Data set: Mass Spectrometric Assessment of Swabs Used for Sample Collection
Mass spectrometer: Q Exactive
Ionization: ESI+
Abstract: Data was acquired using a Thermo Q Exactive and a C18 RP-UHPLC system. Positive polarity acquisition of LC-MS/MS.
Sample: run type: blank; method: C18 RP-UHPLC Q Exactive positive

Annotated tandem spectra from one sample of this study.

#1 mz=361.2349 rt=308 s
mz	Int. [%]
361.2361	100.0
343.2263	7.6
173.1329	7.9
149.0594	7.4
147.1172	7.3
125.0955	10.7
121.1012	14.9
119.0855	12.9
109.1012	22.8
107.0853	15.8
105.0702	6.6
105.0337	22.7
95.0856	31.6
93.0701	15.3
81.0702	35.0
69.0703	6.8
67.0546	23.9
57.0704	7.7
Best ion formula, uncertain: C20H34NaO4+.

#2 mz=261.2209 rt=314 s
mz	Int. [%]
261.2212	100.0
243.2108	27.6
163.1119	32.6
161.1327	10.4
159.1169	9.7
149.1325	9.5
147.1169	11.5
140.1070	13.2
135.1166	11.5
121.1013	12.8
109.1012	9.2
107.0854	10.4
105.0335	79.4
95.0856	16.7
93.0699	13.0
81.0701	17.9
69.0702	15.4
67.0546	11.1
The ion is C18H29O+.

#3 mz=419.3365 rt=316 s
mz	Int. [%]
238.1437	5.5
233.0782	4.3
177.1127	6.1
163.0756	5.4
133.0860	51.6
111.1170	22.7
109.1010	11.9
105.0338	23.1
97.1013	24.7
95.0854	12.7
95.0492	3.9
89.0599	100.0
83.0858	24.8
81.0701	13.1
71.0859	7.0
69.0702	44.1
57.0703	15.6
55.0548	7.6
Assigned ions: 97.1013 C7H13+, 83.0858 C6H11+, 69.0702 C5H9+. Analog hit: Laureth-5 | CCCCCCCCCCCCOCCOCCOCCOCCOCCO | [M+H]+ | delta +12.0000 | +C. Likely C23H46O6, observed as [M+H]+. The link is tentative.
